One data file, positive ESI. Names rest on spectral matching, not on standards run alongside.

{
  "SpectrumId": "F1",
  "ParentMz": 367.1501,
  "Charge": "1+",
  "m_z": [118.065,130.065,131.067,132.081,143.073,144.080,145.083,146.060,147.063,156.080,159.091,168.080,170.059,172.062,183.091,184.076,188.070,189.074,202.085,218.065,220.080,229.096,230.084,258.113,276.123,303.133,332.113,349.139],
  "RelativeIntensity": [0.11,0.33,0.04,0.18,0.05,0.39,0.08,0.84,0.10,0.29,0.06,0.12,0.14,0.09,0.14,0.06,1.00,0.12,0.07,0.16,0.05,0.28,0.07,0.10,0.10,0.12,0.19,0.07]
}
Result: Putatively 1-beta-D-Glucopyranosyl-L-tryptophan (C17H22N2O7, [M+H]+): NC(Cc1cn(C2OC(CO)C(O)C(O)C2O)c2ccccc12)C(=O)O. Belongs to Nucleoside and nucleotide analogues. tR 50 s.

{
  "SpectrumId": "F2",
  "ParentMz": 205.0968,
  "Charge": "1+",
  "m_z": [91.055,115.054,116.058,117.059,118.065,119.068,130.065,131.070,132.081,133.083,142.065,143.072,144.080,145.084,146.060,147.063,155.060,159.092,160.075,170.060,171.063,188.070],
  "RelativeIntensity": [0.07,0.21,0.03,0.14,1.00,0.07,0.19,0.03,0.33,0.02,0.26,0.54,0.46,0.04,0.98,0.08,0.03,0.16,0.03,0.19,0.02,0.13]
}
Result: Assigned ions: 146.060 C9H8NO+, 144.080 C10H10N+, 118.065 C8H8N+. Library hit: Tryptophan; C11H12N2O2; [M+H]+; NC(Cc1c[nH]c2ccccc12)C(=O)O. tR 54 s.

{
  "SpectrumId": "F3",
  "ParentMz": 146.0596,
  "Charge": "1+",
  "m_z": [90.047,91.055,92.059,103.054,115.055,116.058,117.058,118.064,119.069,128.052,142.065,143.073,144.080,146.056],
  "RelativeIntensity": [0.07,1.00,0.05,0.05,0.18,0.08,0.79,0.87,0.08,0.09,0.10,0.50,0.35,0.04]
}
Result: Main product ions: 118.064 C8H8N+, 103.054 C8H7+, 91.055 C7H7+. Composition C9H8NO+; not identified further. Likely class: Indoles and derivatives. May be an in-source fragment. tR 55 s.

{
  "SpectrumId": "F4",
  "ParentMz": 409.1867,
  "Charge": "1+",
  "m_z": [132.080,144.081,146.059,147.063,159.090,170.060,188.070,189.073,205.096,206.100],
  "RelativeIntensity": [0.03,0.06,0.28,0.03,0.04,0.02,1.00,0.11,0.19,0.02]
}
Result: Composition C22H25N4O4+; not identified further. Likely class: Indoles and derivatives. tR 56 s.
Possible structures for C11H12N2O2 [2M+H]+ (probability): 0.30 Tryptophan, NC(Cc1c[nH]c2ccccc12)C(=O)O; 0.70 not listed

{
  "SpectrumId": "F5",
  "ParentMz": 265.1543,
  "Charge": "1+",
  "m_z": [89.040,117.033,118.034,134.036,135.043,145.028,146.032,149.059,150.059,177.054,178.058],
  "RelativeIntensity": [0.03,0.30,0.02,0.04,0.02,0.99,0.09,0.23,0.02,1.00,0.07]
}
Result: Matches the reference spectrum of Feruloylputrescine. Formula C14H20N2O3, ion [M+H]+, structure COc1cc(C=CC(=O)NCCCCN)ccc1O. tR 62 s.

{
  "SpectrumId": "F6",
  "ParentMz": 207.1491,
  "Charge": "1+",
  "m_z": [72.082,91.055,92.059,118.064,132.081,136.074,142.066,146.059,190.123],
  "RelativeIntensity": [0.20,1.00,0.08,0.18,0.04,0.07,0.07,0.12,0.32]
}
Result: Main product ions: 190.123 C12H16NO+, 136.074 C8H10NO+, 118.064 C8H8N+, 91.055 C7H7+. Likely formula C12H18N2O ([M+H]+, ion C12H19N2O+). Likely class: Benzene and substituted derivatives. tR 64 s.
Possible structures for C12H18N2O [M+H]+ (probability): 0.21 N-(4-aminobutyl)-2-phenylacetamide, NCCCCNC(=O)Cc1ccccc1 (in silico); 0.79 not listed

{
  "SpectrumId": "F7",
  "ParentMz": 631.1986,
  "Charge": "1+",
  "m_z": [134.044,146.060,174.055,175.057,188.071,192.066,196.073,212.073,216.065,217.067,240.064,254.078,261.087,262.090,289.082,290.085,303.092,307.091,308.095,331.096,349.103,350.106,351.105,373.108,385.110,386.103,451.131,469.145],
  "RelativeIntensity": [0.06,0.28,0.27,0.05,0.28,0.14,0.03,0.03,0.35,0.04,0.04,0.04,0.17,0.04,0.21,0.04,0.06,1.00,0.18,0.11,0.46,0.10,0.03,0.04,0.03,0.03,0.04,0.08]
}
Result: Likely formula C26H34N2O16 ([M+H]+, ion C26H35N2O16+). tR 72 s.
Possible structures for C26H34N2O16 [M+H]+ (probability): 0.10 O=C(O)CC(NC(=O)CC1C(=O)N(C2OC(CO)C(OC3OC(CO)C(O)C(O)C3O)C(O)C2O)c2ccccc21)C(=O)O; 0.03 O=C(O)CC(NC(=O)Cc1cn(C2OC(CO)C(O)C(O)C2OC2OC(CO)C(O)C(O)C2O)c2cccc(O)c12)C(=O)O (in silico); 0.87 not listed

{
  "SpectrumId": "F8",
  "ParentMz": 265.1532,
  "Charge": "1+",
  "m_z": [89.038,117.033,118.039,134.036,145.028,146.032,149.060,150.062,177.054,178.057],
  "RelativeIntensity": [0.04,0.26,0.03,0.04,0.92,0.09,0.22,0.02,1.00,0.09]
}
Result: Feruloylputrescine, C14H20N2O3, [M+H]+, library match (level 2). SMILES COc1cc(C=CC(=O)NCCCCN)ccc1O. tR 113 s.

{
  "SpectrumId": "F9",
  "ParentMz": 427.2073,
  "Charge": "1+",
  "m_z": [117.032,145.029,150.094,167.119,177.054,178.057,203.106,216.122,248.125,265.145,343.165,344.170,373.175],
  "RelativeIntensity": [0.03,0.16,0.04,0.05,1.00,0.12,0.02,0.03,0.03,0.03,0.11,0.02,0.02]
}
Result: Likely formula C20H30N2O8 ([M+H]+, ion C20H31N2O8+). Likely class: Cinnamic acids and derivatives. tR 113 s.
Possible structures for C20H30N2O8 [M+H]+ (probability): 0.21 COc1cc(C=CC(=O)NCCCCNCC(=O)C(O)C(O)C(O)CO)ccc1O (in silico); 0.79 not listed

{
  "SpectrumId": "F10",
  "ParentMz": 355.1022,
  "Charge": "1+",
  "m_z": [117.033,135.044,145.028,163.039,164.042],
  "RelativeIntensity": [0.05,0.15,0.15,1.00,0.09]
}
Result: C16H18O9, seen as [M+H]+. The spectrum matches Chlorogenic Acid, c1c(C=CC(=O)OC2CC(O)(C(=O)O)CC(O)C2O)ccc(O)c1O (MSI level 2). Could also be Cryptochlorogenic acid (O=C(C=Cc1ccc(O)c(O)c1)OC1C(O)CC(O)(C(=O)O)CC1O). (Organic oxygen compounds > Organooxygen compounds). tR 119 s.

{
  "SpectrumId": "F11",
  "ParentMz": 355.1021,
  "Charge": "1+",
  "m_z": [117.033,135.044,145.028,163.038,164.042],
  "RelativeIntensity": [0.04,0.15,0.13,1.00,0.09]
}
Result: Fragments: 163.038 C9H7O3+, 145.028 C9H5O2+, 135.044 C8H7O2+. Chlorogenic Acid, C16H18O9, [M+H]+, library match (level 2). SMILES O=C(C=Cc1ccc(O)c(O)c1)OC1CC(O)(C(=O)O)CC(O)C1O The isomer Cryptochlorogenic acid (O=C(C=Cc1ccc(O)c(O)c1)OC1C(O)CC(O)(C(=O)O)CC1O) fits about as well. tR 121 s.

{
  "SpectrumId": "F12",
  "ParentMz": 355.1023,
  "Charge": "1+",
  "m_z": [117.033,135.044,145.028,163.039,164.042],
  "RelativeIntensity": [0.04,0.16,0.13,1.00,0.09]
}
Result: Peaks explained: 163.039 C9H7O3+, 145.028 C9H5O2+, 135.044 C8H7O2+, 117.033 C8H5O+. [M+H]+, C16H18O9, Oc1cc(C=CC(=O)OC2CC(O)(C(=O)O)CC(O)C2O)ccc1O, Chlorogenic Acid [level 2] Ambiguous: Cryptochlorogenic acid (O=C(C=Cc1ccc(O)c(O)c1)OC1C(O)CC(O)(C(=O)O)CC1O) fits too. Compound class: Organic oxygen compounds > Organooxygen compounds. tR 122 s.

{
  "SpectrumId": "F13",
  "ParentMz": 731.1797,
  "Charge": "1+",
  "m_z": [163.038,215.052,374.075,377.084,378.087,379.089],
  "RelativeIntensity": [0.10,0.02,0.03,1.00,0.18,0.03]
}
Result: Composition C32H36NaO18+; not identified further. tR 123 s.

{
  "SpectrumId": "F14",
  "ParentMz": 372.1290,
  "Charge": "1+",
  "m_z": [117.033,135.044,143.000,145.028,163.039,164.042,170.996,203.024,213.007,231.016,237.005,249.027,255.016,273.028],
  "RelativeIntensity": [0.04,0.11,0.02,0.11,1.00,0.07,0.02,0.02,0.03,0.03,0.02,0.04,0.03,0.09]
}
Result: Fragment formulas: 163.039 C9H7O3+, 145.028 C9H5O2+, 135.044 C8H7O2+, 117.033 C8H5O+. Likely formula C16H18O9 ([M+NH4]+, ion C16H22NO9+). Likely class: Cinnamic acids and derivatives. tR 126 s.
Possible structures for C16H18O9 [M+NH4]+ (probability): 0.10 Chlorogenic Acid, O=C(C=Cc1ccc(O)c(O)c1)OC1CC(O)(C(=O)O)CC(O)C1O; 0.90 not listed

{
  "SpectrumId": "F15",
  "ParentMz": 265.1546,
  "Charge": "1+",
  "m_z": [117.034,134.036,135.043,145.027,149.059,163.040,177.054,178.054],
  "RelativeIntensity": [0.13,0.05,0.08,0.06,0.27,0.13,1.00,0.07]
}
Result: Main product ions: 177.054 C10H9O3+, 149.059 C9H9O2+, 117.034 C8H5O+. Level 3: C14H20N2O3 | [M+H]+ | Feruloylputrescine or isomer | COc1cc(C=CC(=O)NCCCCN)ccc1O. tR 152 s.

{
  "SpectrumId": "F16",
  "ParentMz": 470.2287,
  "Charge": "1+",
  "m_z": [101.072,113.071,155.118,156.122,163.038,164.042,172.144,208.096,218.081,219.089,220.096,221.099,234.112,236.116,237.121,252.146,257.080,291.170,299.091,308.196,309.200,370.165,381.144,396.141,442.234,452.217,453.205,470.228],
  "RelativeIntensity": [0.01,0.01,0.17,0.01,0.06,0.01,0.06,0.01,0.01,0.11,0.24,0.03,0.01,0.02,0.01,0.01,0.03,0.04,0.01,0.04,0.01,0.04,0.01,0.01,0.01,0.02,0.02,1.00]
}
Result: Main product ions: 220.096 C12H14NO3+, 163.038 C9H7O3+, 155.118 C8H15N2O+. Likely formula C25H31N3O6 ([M+H]+, ion C25H32N3O6+). tR 181 s.

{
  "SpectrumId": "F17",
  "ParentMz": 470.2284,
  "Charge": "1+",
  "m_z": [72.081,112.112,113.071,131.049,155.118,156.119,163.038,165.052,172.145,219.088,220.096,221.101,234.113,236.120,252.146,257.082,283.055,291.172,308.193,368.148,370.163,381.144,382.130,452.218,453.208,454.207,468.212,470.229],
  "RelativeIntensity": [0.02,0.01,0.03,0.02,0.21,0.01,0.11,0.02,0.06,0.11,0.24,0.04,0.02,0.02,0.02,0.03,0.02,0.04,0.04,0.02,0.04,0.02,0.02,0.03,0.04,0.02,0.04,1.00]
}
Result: Fragment formulas: 220.096 C12H14NO3+, 163.038 C9H7O3+, 155.118 C8H15N2O+. Likely formula C25H31N3O6 ([M+H]+, ion C25H32N3O6+). tR 183 s.

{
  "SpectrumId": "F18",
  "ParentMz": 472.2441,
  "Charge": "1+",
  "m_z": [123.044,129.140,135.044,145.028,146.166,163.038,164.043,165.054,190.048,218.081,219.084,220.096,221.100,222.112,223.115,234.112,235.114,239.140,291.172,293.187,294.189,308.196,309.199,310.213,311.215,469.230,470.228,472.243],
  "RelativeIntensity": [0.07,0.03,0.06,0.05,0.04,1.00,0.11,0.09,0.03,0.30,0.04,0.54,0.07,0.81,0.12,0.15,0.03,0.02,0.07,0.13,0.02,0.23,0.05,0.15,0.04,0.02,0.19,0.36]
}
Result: Assigned ions: 310.213 C16H28N3O3+, 308.196 C16H26N3O3+, 222.112 C12H16NO3+, 220.096 C12H14NO3+, 218.081 C12H12NO3+, 163.038 C9H7O3+. Composition C25H34N3O6+; not identified further. tR 203 s.

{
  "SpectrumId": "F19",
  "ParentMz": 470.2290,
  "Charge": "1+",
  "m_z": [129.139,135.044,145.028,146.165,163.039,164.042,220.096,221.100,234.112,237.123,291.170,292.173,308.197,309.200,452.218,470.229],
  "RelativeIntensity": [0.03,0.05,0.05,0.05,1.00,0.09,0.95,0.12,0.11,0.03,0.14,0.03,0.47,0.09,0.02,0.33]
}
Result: Di-caffeoyl-spermidine, C25H31N3O6, [M+H]+, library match (level 2). SMILES O=C(C=Cc1ccc(O)c(O)c1)NCCCCNCCCNC(=O)C=Cc1ccc(O)c(O)c1 Regioisomers cannot be ruled out by MS2. tR 209 s.

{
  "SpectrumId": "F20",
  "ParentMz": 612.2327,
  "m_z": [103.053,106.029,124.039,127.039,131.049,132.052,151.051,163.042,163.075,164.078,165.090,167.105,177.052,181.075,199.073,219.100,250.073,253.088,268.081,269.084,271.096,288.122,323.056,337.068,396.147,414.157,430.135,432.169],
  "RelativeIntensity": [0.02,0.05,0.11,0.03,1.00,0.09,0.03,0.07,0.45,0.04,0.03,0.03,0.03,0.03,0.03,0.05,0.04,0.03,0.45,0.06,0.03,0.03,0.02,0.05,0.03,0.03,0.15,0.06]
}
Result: Not annotated. tR 217 s.

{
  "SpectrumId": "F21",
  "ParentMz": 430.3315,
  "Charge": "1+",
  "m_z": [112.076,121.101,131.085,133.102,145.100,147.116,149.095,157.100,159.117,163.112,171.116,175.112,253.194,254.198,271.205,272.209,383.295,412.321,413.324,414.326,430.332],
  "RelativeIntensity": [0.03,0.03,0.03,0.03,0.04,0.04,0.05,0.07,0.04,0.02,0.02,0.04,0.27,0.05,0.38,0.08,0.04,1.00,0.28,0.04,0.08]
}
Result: Fragment formulas: 412.321 C27H42NO2+, 271.205 C19H27O+, 253.194 C19H25+, 157.100 C12H13+. Composition C27H44NO3+; not identified further. tR 229 s.

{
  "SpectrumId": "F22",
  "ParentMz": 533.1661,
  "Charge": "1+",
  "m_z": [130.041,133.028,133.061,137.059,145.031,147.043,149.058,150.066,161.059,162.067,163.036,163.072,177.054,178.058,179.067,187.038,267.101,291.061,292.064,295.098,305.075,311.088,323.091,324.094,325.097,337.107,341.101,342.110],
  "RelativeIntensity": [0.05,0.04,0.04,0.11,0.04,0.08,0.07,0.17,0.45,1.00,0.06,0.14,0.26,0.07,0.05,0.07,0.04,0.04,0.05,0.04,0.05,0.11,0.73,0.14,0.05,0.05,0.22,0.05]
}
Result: Peaks explained: 323.091 C19H15O5+, 161.059 C10H9O2+. Likely formula C26H28O12 ([M+H]+, ion C26H29O12+). tR 244 s.

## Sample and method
Source given for the study: food metagenome
MS platform: maXis
Preparation in this study: Standard ethanol extraction of food; C18 reversed-phase UHPLC, Bruker maXis Impact QTOF, positive polarity LC-MS/MS.
Sample: extract: ethanol; method: C18 UHPLC, positive mode, maXis Impact; material: Eggplant_raw
Title: GFOP - Food - plate26 fruit/veg mixed
